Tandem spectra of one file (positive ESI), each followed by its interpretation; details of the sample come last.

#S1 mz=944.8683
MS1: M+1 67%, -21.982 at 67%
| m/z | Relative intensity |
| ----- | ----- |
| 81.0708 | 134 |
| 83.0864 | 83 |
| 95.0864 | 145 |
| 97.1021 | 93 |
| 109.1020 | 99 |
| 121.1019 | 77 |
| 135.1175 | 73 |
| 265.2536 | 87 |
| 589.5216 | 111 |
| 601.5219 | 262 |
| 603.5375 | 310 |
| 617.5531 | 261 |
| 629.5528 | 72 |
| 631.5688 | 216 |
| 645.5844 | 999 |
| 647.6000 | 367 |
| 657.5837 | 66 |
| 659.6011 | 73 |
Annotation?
[M+NH4]+ of TG 57:3, C60H110O6 (rule-based lipid annotation). Only the total of carbons and double bonds is known. tR 1048 s. Energy setting: 25.
Peak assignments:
- 81.0708 = C6H9+
- 83.0864 = C6H11+
- 95.0864 = C7H11+
- 97.1021 = C7H13+
- 109.1020 = C8H13+
- 121.1019 = C9H13+
- 135.1175 = C10H15+
- 589.5216 = C38H69O4+
- 601.5219 = C39H69O4+
- 603.5375 = C39H71O4+
- 617.5531 = C40H73O4+
- 631.5688 = C41H75O4+
- 645.5844 = C42H77O4+
- 659.6011 = C43H79O4+

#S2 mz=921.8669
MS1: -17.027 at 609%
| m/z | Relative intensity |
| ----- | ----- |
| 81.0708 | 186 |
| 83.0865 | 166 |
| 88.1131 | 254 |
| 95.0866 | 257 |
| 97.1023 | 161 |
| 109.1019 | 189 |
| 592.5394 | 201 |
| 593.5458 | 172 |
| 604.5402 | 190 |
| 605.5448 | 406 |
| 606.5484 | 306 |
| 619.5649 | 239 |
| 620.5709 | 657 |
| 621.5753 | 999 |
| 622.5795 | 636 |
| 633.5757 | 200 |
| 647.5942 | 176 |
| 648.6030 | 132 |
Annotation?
The ion is C57H113N2O6+. Another ion of the same compound would help confirm this. Estimated probability 0.96. tR 1048 s. Energy setting: 25.
Peak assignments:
- 81.0708 = C6H9+
- 83.0865 = C6H11+
- 88.1131 = C5H14N+
- 95.0866 = C7H11+
- 97.1023 = C7H13+
- 109.1019 = C8H13+
- 605.5448 = C38H71NO4+•
- 606.5484 = C38H72NO4+
- 619.5649 = C35H75N2O6+
- 622.5795 = C39H76NO4+
- 633.5757 = C40H75NO4+•

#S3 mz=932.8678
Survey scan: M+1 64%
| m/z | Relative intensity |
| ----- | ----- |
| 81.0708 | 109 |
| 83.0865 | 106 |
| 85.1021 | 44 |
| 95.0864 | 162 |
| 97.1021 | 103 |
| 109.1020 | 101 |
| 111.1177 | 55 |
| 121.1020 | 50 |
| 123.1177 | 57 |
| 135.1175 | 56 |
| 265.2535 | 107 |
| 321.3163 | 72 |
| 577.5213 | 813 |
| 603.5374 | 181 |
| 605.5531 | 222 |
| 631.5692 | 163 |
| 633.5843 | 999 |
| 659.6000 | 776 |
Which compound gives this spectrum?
Lipid: TG 56:2 (C59H110O6, [M+NH4]+). tR 1052 s. Energy setting: 25.
Peak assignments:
- 81.0708 = C6H9+
- 83.0865 = C6H11+
- 85.1021 = C6H13+
- 95.0864 = C7H11+
- 97.1021 = C7H13+
- 109.1020 = C8H13+
- 111.1177 = C8H15+
- 121.1020 = C9H13+
- 123.1177 = C9H15+
- 135.1175 = C10H15+
- 603.5374 = C39H71O4+
- 605.5531 = C39H73O4+
- 631.5692 = C41H75O4+

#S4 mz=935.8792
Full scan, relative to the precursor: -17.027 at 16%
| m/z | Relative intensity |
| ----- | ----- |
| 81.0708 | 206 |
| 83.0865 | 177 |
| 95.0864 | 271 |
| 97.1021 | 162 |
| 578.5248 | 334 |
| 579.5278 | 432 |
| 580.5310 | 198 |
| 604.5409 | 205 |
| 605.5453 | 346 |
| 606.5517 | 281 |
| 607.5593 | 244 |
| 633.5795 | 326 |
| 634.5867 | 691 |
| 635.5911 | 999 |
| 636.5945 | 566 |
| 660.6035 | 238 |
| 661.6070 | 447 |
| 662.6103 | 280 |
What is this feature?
The ion is C58H115N2O6+. Another ion of the same compound would help confirm this. Estimated probability 0.91. tR 1053 s. Energy setting: 25.
Peak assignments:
- 81.0708 = C6H9+
- 83.0865 = C6H11+
- 95.0864 = C7H11+
- 97.1021 = C7H13+
- 605.5453 = C38H71NO4+•
- 606.5517 = C38H72NO4+
- 661.6070 = C42H79NO4+•

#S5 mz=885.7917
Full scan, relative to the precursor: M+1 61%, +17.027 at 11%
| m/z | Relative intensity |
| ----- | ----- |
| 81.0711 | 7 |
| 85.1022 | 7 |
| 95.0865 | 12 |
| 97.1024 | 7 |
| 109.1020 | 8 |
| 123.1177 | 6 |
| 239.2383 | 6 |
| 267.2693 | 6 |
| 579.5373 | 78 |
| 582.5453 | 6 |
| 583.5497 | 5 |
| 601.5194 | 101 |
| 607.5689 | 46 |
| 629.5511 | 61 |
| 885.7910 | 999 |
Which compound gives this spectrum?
Best ion formula, uncertain: C55H106NaO6+. tR 1054 s. Energy setting: 25.
Peak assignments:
- 81.0711 = C6H9+
- 85.1022 = C6H13+
- 95.0865 = C7H11+
- 97.1024 = C7H13+
- 109.1020 = C8H13+
- 123.1177 = C9H15+
- 239.2383 = C16H31O+
- 583.5497 = C38H72NaO2+
- 601.5194 = C37H70NaO4+
- 629.5511 = C39H74NaO4+
- 885.7910 = precursor

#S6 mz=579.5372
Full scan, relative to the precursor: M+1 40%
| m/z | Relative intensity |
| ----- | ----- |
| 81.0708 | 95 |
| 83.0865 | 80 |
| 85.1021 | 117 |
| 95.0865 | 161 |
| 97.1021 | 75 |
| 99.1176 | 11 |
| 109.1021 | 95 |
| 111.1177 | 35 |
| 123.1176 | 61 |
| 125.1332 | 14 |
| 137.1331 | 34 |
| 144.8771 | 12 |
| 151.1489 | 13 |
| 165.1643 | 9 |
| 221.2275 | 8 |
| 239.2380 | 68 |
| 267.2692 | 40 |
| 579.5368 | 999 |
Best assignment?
The ion is C37H71O4+. Estimated probability 0.99. tR 1054 s. Energy setting: 25.
Peak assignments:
- 81.0708 = C6H9+
- 83.0865 = C6H11+
- 85.1021 = C6H13+
- 95.0865 = C7H11+
- 97.1021 = C7H13+
- 99.1176 = C7H15+
- 109.1021 = C8H13+
- 111.1177 = C8H15+
- 123.1176 = C9H15+
- 125.1332 = C9H17+
- 137.1331 = C10H17+
- 151.1489 = C11H19+
- 165.1643 = C12H21+
- 221.2275 = C16H29+
- 239.2380 = C16H31O+
- 579.5368 = precursor

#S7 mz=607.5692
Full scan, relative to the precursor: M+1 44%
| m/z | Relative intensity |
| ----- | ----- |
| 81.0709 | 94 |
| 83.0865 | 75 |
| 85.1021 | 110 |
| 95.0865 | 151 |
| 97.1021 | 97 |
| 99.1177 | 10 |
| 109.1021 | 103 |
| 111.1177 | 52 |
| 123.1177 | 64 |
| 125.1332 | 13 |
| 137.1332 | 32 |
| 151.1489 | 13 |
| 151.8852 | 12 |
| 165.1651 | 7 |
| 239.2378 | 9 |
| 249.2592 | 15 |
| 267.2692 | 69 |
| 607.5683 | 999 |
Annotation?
The ion is C39H75O4+. Estimated probability 1.00. tR 1055 s. Energy setting: 25.
Peak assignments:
- 81.0709 = C6H9+
- 83.0865 = C6H11+
- 85.1021 = C6H13+
- 95.0865 = C7H11+
- 97.1021 = C7H13+
- 99.1177 = C7H15+
- 109.1021 = C8H13+
- 111.1177 = C8H15+
- 123.1177 = C9H15+
- 125.1332 = C9H17+
- 137.1332 = C10H17+
- 151.1489 = C11H19+
- 165.1651 = C12H21+
- 249.2592 = C18H33+
- 607.5683 = precursor

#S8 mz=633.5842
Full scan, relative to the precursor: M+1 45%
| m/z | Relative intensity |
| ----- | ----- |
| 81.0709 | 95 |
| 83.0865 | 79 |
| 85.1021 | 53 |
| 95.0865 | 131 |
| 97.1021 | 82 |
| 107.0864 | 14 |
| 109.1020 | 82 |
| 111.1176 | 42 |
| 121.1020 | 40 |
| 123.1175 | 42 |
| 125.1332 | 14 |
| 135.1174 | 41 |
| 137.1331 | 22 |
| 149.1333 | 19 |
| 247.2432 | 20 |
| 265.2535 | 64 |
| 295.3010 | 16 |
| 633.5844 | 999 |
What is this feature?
The ion is C41H77O4+. Estimated probability 0.94. tR 1055 s. Energy setting: 25.
Peak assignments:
- 81.0709 = C6H9+
- 83.0865 = C6H11+
- 85.1021 = C6H13+
- 95.0865 = C7H11+
- 97.1021 = C7H13+
- 107.0864 = C8H11+
- 109.1020 = C8H13+
- 111.1176 = C8H15+
- 121.1020 = C9H13+
- 123.1175 = C9H15+
- 125.1332 = C9H17+
- 135.1174 = C10H15+
- 137.1331 = C10H17+
- 149.1333 = C11H17+
- 247.2432 = C18H31+
- 295.3010 = C20H39O+
- 633.5844 = precursor

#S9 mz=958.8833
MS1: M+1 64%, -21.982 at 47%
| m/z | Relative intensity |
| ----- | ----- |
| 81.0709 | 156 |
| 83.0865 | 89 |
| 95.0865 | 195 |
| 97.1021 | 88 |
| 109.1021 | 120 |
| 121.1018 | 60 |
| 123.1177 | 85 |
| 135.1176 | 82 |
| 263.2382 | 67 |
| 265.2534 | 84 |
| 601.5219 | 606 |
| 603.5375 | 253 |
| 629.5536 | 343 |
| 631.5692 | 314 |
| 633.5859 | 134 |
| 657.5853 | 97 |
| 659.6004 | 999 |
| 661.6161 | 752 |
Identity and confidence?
Level 3: TG 58:3 | C61H112O6 | [M+NH4]+. Only the total of carbons and double bonds is known. tR 1056 s. Energy setting: 25.
Peak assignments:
- 81.0709 = C6H9+
- 83.0865 = C6H11+
- 95.0865 = C7H11+
- 97.1021 = C7H13+
- 109.1021 = C8H13+
- 121.1018 = C9H13+
- 123.1177 = C9H15+
- 135.1176 = C10H15+
- 263.2382 = C18H31O+
- 601.5219 = C39H69O4+
- 603.5375 = C39H71O4+
- 629.5536 = C41H73O4+
- 631.5692 = C41H75O4+
- 633.5859 = C41H77O4+
- 657.5853 = C43H77O4+
- 659.6004 = C43H79O4+
- 661.6161 = C43H81O4+

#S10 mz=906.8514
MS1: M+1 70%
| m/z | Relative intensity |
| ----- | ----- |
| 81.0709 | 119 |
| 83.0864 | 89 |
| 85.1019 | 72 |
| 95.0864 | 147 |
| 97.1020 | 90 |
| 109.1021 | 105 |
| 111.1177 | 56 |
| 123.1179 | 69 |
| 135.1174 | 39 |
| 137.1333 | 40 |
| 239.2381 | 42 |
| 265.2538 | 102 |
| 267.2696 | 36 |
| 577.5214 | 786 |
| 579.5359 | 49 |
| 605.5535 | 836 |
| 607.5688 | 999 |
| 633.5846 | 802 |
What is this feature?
[M+NH4]+ of TG 54:1, C57H108O6 (rule-based lipid annotation). tR 1057 s. Energy setting: 25.
Peak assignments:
- 81.0709 = C6H9+
- 83.0864 = C6H11+
- 85.1019 = C6H13+
- 95.0864 = C7H11+
- 97.1020 = C7H13+
- 109.1021 = C8H13+
- 111.1177 = C8H15+
- 123.1179 = C9H15+
- 239.2381 = C16H31O+
- 265.2538 = C18H33O+
- 605.5535 = C39H73O4+
- 607.5688 = C39H75O4+
- 633.5846 = C41H77O4+

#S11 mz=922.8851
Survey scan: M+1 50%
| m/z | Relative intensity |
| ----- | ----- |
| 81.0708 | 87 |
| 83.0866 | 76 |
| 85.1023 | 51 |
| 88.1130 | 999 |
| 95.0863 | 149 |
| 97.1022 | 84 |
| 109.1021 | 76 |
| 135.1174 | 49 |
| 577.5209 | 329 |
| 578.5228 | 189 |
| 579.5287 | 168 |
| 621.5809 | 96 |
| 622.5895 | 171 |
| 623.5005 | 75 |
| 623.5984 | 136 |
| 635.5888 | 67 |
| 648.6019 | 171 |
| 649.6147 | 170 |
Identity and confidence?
The ion is C58H116NO6+. Estimated probability 0.92. tR 1058 s. Energy setting: 25.
Peak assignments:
- 81.0708 = C6H9+
- 83.0866 = C6H11+
- 85.1023 = C6H13+
- 95.0863 = C7H11+
- 97.1022 = C7H13+
- 109.1021 = C8H13+
- 135.1174 = C10H15+

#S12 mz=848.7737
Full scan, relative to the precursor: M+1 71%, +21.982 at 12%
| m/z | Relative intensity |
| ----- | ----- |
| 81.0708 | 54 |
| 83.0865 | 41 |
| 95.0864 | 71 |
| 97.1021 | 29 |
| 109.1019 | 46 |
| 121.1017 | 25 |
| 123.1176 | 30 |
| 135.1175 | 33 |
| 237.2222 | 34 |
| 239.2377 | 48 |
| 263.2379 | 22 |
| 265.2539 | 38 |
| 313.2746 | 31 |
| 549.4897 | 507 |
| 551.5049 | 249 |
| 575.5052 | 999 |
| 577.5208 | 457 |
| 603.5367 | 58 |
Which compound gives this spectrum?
[M+NH4]+ of TG 50:2, C53H98O6 (rule-based lipid annotation). tR 1059 s. Energy setting: 25.
Peak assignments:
- 81.0708 = C6H9+
- 83.0865 = C6H11+
- 95.0864 = C7H11+
- 109.1019 = C8H13+

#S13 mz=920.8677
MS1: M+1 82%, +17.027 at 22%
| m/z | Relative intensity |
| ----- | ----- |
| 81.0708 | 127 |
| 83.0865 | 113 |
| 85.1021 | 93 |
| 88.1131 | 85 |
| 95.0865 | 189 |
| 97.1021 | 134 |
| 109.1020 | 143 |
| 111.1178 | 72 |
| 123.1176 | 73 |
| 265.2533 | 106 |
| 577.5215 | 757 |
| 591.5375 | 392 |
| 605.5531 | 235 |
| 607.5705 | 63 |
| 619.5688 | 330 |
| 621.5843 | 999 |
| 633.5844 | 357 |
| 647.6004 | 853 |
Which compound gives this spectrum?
[M+NH4]+ of TG 55:1, C58H110O6 (rule-based lipid annotation). Sum composition; the individual chains are not resolved. tR 1060 s. Energy setting: 25.
Peak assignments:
- 81.0708 = C6H9+
- 83.0865 = C6H11+
- 85.1021 = C6H13+
- 88.1131 = C5H14N+
- 95.0865 = C7H11+
- 97.1021 = C7H13+
- 109.1020 = C8H13+
- 111.1178 = C8H15+
- 123.1176 = C9H15+
- 577.5215 = C37H69O4+
- 591.5375 = C38H71O4+
- 605.5531 = C39H73O4+
- 607.5705 = C39H75O4+
- 619.5688 = C40H75O4+
- 621.5843 = C40H77O4+
- 633.5844 = C41H77O4+
- 647.6004 = C42H79O4+

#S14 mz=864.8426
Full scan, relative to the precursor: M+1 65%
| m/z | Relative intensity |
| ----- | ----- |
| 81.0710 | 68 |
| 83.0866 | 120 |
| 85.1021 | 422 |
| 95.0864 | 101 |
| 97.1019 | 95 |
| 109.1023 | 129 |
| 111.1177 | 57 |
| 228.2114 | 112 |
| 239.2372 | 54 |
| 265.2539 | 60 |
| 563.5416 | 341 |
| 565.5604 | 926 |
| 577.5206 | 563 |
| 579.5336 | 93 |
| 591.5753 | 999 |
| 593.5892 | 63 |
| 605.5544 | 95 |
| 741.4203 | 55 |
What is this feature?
Ion C55H110NO5+, likely [M+NH4]+ of C55H106O5; structure open. Estimated probability 0.98. tR 1063 s. Energy setting: 25.
Peak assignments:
- 81.0710 = C6H9+
- 83.0866 = C6H11+
- 85.1021 = C6H13+
- 95.0864 = C7H11+
- 97.1019 = C7H13+
- 109.1023 = C8H13+
- 111.1177 = C8H15+
- 265.2539 = C18H33O+
- 565.5604 = C37H73O3+
- 591.5753 = C39H75O3+

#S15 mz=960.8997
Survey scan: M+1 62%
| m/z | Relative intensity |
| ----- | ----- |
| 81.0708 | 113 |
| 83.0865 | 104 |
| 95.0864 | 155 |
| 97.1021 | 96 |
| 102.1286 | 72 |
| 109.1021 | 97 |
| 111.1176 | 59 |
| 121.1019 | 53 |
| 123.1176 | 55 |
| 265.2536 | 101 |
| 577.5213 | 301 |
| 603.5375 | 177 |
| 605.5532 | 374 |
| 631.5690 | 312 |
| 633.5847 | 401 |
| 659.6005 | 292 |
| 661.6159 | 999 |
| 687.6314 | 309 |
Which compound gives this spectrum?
triacylglycerol; TG 58:2; C61H114O6; [M+NH4]+. tR 1064 s. Energy setting: 25.
Peak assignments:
- 81.0708 = C6H9+
- 83.0865 = C6H11+
- 95.0864 = C7H11+
- 97.1021 = C7H13+
- 102.1286 = C6H16N+
- 109.1021 = C8H13+
- 111.1176 = C8H15+
- 121.1019 = C9H13+
- 123.1176 = C9H15+
- 603.5375 = C39H71O4+
- 605.5532 = C39H73O4+
- 631.5690 = C41H75O4+
- 633.5847 = C41H77O4+
- 659.6005 = C43H79O4+
- 661.6159 = C43H81O4+

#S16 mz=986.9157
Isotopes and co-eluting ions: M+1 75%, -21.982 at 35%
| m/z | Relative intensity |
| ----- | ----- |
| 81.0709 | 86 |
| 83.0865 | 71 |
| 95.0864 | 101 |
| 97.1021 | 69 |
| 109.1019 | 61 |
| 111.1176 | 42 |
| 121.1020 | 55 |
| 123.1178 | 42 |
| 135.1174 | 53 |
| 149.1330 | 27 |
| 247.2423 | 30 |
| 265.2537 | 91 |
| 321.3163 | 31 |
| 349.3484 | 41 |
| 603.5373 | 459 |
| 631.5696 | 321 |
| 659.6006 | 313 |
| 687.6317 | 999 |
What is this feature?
Lipid: TG 60:3 (C63H116O6, [M+NH4]+). Only the total of carbons and double bonds is known. tR 1065 s. Energy setting: 25.
Peak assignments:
- 81.0709 = C6H9+
- 83.0865 = C6H11+
- 95.0864 = C7H11+
- 97.1021 = C7H13+
- 109.1019 = C8H13+
- 111.1176 = C8H15+
- 121.1020 = C9H13+
- 123.1178 = C9H15+
- 135.1174 = C10H15+
- 349.3484 = C24H45O+
- 603.5373 = C39H71O4+
- 631.5696 = C41H75O4+
- 659.6006 = C43H79O4+
- 687.6317 = C45H83O4+

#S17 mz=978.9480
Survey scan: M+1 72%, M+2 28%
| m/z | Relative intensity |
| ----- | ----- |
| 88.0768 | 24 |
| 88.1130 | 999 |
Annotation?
The ion is C62H124NO6+. Estimated probability 0.96. tR 1068 s. Energy setting: 25.

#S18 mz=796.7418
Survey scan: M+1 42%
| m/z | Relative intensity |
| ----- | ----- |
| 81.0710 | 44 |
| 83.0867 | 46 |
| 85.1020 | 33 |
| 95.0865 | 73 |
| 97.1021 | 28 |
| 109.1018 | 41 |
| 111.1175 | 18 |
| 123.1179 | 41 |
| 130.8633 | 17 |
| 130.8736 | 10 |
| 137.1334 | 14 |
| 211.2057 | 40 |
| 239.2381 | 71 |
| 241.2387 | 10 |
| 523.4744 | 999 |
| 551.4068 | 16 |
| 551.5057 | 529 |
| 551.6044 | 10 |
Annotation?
triacylglycerol; TG 46:0; C49H94O6; [M+NH4]+. Only the total of carbons and double bonds is known. tR 1069 s. Energy setting: 25.
Peak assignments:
- 81.0710 = C6H9+
- 83.0867 = C6H11+
- 95.0865 = C7H11+
- 109.1018 = C8H13+
- 123.1179 = C9H15+
- 239.2381 = C16H31O+
- 523.4744 = C33H63O4+
- 551.5057 = C35H67O4+

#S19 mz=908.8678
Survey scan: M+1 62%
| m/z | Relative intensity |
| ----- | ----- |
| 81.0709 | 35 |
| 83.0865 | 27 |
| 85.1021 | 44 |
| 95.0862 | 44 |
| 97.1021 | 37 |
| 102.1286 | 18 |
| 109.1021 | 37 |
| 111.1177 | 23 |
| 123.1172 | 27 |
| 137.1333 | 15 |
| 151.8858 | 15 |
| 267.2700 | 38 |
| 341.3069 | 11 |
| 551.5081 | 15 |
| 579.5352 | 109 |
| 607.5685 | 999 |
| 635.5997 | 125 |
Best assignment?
[M+NH4]+ of TG 54:0, C57H110O6 (rule-based lipid annotation). tR 1071 s. Energy setting: 25.
Peak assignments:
- 85.1021 = C6H13+
- 95.0862 = C7H11+

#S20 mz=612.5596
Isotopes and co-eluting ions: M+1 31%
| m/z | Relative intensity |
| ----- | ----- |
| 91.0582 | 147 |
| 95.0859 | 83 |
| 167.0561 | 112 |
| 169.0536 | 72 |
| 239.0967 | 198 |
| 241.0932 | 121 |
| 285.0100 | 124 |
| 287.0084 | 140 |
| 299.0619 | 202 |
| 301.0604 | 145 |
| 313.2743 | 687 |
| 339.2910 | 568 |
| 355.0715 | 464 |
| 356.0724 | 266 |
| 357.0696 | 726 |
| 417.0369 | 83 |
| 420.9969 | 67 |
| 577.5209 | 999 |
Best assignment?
DG 16:0_18:1, C37H70O5, [M+NH4]+; diacylglycerol by its class-specific fragments. tR 1072 s. Energy setting: 25.
Peak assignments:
- 95.0859 = C7H11+
- 339.2910 = C21H39O3+

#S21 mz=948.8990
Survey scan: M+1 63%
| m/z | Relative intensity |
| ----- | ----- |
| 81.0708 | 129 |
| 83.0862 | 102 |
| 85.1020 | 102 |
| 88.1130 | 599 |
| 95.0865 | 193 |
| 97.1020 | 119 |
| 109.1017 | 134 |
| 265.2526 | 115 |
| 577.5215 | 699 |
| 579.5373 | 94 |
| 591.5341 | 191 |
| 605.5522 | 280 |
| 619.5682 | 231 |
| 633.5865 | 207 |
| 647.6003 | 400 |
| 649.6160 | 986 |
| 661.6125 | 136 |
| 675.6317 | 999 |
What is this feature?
The ion is C60H118NO6+. Likely class: Glycerolipids. Estimated probability 0.99. tR 1073 s. Energy setting: 25.
Peak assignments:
- 81.0708 = C6H9+
- 83.0862 = C6H11+
- 85.1020 = C6H13+
- 95.0865 = C7H11+
- 97.1020 = C7H13+
- 109.1017 = C8H13+
- 577.5215 = C37H69O4+
- 579.5373 = C37H71O4+
- 633.5865 = C41H77O4+
- 647.6003 = C42H79O4+
- 649.6160 = C42H81O4+
- 675.6317 = C44H83O4+

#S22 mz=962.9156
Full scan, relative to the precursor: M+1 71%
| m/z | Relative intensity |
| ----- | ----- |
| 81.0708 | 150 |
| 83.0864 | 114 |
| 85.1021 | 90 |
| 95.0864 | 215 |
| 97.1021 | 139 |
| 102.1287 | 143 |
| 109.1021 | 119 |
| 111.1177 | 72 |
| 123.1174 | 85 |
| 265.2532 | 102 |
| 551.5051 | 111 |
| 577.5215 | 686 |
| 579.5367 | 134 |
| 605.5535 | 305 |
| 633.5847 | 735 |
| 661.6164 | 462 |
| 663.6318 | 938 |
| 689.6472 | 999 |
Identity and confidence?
The ion is C61H120NO6+. Estimated probability 1.00. tR 1078 s. Energy setting: 25.
Peak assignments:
- 81.0708 = C6H9+
- 83.0864 = C6H11+
- 85.1021 = C6H13+
- 95.0864 = C7H11+
- 97.1021 = C7H13+
- 109.1021 = C8H13+
- 111.1177 = C8H15+
- 123.1174 = C9H15+
- 577.5215 = C37H69O4+
- 605.5535 = C39H73O4+
- 633.5847 = C41H77O4+
- 661.6164 = C43H81O4+
- 663.6318 = C43H83O4+
- 689.6472 = C45H85O4+

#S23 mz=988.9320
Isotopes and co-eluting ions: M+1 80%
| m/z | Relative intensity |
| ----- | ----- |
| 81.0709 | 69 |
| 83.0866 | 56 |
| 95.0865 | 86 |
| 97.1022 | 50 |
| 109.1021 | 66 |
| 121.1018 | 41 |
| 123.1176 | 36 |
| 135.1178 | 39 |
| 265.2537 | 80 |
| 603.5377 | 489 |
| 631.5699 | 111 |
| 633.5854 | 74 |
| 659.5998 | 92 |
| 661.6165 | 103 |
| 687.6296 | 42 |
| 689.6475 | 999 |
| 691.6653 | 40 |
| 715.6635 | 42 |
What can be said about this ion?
Lipid: TG 60:2 (C63H118O6, [M+NH4]+). tR 1078 s. Energy setting: 25.
Peak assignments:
- 81.0709 = C6H9+
- 83.0866 = C6H11+
- 95.0865 = C7H11+
- 97.1022 = C7H13+
- 109.1021 = C8H13+
- 121.1018 = C9H13+
- 265.2537 = C18H33O+
- 603.5377 = C39H71O4+
- 631.5699 = C41H75O4+
- 633.5854 = C41H77O4+
- 661.6165 = C43H81O4+
- 689.6475 = C45H85O4+
- 715.6635 = C47H87O4+

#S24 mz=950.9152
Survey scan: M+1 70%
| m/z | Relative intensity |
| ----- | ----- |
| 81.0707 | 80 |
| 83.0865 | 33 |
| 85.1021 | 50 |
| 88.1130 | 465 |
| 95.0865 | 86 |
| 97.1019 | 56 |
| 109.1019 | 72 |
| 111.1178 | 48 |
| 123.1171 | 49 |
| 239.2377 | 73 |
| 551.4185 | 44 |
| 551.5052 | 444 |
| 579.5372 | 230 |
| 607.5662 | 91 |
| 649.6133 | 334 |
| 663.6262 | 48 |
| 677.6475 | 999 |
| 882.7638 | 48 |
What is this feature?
The ion is C60H120NO6+. Estimated probability 0.99. tR 1086 s. Energy setting: 25.
Peak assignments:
- 81.0707 = C6H9+
- 85.1021 = C6H13+
- 95.0865 = C7H11+
- 97.1019 = C7H13+
- 109.1019 = C8H13+
- 111.1178 = C8H15+
- 123.1171 = C9H15+
- 579.5372 = C37H71O4+
- 677.6475 = C44H85O4+

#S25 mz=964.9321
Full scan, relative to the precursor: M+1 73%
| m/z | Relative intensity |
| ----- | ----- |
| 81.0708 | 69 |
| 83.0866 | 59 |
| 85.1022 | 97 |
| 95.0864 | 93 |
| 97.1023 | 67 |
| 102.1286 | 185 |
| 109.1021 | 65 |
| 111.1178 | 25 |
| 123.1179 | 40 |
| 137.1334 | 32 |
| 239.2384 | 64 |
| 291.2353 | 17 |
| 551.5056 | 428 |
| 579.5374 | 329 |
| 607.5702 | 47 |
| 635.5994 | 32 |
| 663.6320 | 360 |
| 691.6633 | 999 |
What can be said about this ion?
The ion is C61H122NO6+. Likely class: Glycerolipids. Estimated probability 0.98. tR 1089 s. Energy setting: 25.
Peak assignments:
- 81.0708 = C6H9+
- 83.0866 = C6H11+
- 85.1022 = C6H13+
- 95.0864 = C7H11+
- 97.1023 = C7H13+
- 109.1021 = C8H13+
- 123.1179 = C9H15+
- 239.2384 = C16H31O+
- 579.5374 = C37H71O4+
- 607.5702 = C39H75O4+
- 663.6320 = C43H83O4+
- 691.6633 = C45H87O4+

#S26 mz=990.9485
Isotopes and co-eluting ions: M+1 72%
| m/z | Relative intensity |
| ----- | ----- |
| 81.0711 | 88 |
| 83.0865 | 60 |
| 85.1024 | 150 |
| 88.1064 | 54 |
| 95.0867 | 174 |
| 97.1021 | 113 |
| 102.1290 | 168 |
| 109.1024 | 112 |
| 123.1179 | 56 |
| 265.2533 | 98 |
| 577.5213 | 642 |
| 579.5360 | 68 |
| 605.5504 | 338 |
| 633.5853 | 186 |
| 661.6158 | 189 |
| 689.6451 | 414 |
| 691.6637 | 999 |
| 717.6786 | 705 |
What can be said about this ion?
The ion is C63H124NO6+. Likely class: Glycerolipids. Estimated probability 0.99. tR 1090 s. Energy setting: 25.
Peak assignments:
- 81.0711 = C6H9+
- 83.0865 = C6H11+
- 85.1024 = C6H13+
- 95.0867 = C7H11+
- 97.1021 = C7H13+
- 109.1024 = C8H13+
- 123.1179 = C9H15+
- 633.5853 = C41H77O4+
- 661.6158 = C43H81O4+
- 691.6637 = C45H87O4+
- 717.6786 = C47H89O4+

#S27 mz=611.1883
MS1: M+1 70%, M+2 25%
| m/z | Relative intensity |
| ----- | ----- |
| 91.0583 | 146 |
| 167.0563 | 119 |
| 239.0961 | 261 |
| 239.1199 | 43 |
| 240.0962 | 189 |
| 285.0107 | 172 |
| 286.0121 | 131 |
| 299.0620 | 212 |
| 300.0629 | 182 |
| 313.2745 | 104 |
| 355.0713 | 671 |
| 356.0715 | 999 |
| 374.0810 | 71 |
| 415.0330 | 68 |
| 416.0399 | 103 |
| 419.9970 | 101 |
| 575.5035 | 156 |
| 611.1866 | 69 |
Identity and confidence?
Not annotated. tR 1093 s. Energy setting: 25.

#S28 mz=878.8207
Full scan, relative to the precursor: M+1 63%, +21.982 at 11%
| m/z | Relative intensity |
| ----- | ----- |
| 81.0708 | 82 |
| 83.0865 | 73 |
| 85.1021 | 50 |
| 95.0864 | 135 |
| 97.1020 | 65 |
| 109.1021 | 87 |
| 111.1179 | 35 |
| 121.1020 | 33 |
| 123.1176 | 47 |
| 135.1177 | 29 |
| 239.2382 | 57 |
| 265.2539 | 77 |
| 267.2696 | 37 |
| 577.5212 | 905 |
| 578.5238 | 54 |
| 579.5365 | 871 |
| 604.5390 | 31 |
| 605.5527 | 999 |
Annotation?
[M+NH4]+ of TG 52:1, C55H104O6 (rule-based lipid annotation). tR 1098 s. Energy setting: 25.
Peak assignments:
- 81.0708 = C6H9+
- 83.0865 = C6H11+
- 85.1021 = C6H13+
- 95.0864 = C7H11+
- 97.1020 = C7H13+
- 109.1021 = C8H13+
- 123.1176 = C9H15+
- 239.2382 = C16H31O+
- 265.2539 = C18H33O+

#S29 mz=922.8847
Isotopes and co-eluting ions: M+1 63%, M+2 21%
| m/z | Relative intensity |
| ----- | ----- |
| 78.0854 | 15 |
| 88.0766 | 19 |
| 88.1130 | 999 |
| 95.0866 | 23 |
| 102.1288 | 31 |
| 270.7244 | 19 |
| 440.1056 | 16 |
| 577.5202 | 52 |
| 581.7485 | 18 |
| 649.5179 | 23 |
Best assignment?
The ion is C58H116NO6+. Likely class: Glycerolipids. Estimated probability 0.99. tR 1105 s. Energy setting: 25.

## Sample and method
Species: Mus musculus
Mass spectrometer: Thermo Q Exactive Plus Orbitrap
Time: 16 weeks
Method: positive mode, reversed phase C18
Treatment: high-fat diet
Genotype: LBP overexpression knock-in (LBP KI/KI)
Material: liver
Project: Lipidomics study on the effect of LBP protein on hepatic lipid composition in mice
